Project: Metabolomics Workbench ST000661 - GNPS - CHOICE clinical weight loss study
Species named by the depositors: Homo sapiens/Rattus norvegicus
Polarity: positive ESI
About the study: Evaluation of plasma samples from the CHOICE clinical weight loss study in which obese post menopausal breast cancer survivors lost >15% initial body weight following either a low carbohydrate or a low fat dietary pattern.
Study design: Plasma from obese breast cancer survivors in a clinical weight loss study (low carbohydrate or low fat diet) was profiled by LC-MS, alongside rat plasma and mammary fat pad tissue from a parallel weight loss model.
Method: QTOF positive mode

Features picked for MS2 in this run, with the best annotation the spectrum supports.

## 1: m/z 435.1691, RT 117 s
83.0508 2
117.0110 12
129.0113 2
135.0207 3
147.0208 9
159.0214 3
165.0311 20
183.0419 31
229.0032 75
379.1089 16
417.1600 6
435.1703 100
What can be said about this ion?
Likely formula C19H32O7P2 ([M+H]+, ion C19H33O7P2+). Class: Benzene and substituted derivatives.
Candidates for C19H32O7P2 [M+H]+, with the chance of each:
  CC(C)(C)c1ccc(OP2OCC(CO)(COP(O)O)CO2)c(C(C)(C)C)c1 (in silico), p=0.20
  other, p=0.80

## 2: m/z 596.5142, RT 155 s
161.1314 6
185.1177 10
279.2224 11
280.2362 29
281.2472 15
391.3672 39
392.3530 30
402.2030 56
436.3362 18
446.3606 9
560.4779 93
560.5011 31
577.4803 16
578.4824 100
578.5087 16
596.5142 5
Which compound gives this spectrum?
No confident match or formula.

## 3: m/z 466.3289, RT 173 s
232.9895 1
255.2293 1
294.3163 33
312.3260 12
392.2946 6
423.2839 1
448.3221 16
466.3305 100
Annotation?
Likely formula C23H48NO6P ([M+H]+, ion C23H49NO6P+). Class: Glycerophospholipids.

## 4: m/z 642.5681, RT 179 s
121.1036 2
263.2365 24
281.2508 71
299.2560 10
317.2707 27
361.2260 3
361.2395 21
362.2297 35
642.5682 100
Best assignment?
Not annotated.

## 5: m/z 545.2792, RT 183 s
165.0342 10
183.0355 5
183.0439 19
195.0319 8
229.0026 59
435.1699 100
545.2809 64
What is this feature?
No confident match or formula.

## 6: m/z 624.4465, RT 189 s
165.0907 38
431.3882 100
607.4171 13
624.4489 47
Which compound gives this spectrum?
Likely formula C35H58O8 ([M+NH4]+, ion C35H62NO8+). Class: Prenol lipids.
Candidates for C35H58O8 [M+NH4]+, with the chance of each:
  Cc1c(C)c2c(c(C)c1OC1OC(C(=O)O)C(O)C(O)C1O)CCC(C)(CCCC(C)CCCC(C)CCCC(C)C)O2 (in silico), p=0.23
  other, p=0.77

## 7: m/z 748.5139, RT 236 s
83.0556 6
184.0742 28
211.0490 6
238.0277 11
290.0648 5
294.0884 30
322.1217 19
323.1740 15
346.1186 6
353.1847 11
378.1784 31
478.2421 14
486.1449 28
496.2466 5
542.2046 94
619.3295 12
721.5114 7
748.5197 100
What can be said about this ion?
No confident match or formula.

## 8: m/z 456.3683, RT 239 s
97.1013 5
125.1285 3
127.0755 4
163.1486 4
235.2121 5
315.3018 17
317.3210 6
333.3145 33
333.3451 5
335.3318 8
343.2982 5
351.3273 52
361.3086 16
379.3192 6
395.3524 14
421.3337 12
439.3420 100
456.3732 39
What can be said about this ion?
Likely formula C26H46O5 ([M+NH4]+, ion C26H50NO5+).
Candidates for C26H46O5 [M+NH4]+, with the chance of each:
  CCCCCCCCCCCCCCCCCC=C1CC(CO)(COC(C)=O)OC1=O, p=0.46
  other, p=0.54

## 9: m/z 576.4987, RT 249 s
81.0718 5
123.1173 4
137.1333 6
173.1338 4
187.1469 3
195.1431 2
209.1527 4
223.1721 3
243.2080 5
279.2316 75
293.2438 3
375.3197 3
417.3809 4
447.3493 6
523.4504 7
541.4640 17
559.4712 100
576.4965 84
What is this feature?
Likely formula C36H62O4 ([M+NH4]+, ion C36H66NO4+). Class: Fatty Acyls.

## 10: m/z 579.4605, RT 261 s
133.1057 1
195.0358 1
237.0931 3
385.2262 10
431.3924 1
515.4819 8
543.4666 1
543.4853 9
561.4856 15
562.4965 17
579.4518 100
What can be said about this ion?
No annotation.

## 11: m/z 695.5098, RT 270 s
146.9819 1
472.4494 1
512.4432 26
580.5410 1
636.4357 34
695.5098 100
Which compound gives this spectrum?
Lipid SM 32:2;O2 (C37H73N2O6P, [M+Na]+); chains and positions are not fixed.

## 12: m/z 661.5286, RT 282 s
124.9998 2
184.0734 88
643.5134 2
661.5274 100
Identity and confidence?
Level 3: SM 31:1;O2 | C36H73N2O6P | [M+H]+.

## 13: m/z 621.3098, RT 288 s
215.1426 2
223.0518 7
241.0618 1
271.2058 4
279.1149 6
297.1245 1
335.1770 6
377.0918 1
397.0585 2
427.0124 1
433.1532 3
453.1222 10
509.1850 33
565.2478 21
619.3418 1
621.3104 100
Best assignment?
Likely formula C33H50O7P2 ([M+H]+, ion C33H51O7P2+). Class: Benzene and substituted derivatives.
Candidates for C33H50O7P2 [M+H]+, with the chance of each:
  CC(C)(C)c1ccc(OP2OCC3(CO2)COP(=O)(Oc2ccc(C(C)(C)C)cc2C(C)(C)C)OC3)c(C(C)(C)C)c1, p=0.30
  CC(C)(C)c1ccc(OP2(=O)OCC3(CO2)COP(=O)(c2ccc(C(C)(C)C)cc2C(C)(C)C)OC3)c(C(C)(C)C)c1 (in silico), p=0.04
  other, p=0.66

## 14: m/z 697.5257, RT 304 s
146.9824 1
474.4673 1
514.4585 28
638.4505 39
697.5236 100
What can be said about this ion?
Lipid SM 32:1;O2 (C37H75N2O6P, [M+Na]+); chains and positions are not fixed.

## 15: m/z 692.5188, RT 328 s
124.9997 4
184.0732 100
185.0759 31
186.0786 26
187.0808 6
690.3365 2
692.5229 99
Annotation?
PC 29:0, C37H74NO8P, [M+H]+; phosphatidylcholine by its class-specific fragments.

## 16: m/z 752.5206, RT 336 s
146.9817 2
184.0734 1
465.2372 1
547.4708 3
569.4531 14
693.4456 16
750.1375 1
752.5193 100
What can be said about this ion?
Likely formula C40H76NO8P ([M+Na]+, ion C40H76NNaO8P+).

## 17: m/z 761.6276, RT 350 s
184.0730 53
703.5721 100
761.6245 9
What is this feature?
No annotation.

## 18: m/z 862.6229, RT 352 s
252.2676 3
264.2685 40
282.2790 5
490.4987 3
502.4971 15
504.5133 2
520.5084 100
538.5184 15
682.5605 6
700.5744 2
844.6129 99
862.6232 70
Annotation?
Lipid Hex2Cer 18:1;O2/16:0 (C46H87NO13, [M+H]+), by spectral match. Double-bond positions are not determined.

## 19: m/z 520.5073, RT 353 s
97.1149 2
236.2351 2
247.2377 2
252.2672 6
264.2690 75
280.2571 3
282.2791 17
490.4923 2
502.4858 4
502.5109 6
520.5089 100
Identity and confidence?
Composition C34H66NO2+; not identified further. Class: Sphingolipids.

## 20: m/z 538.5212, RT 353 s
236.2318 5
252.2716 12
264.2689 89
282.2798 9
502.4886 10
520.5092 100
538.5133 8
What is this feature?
[M+H]+ of Cer 18:1;O2/16:0, C34H67NO3 (rule-based lipid annotation). Double-bond positions are not determined.
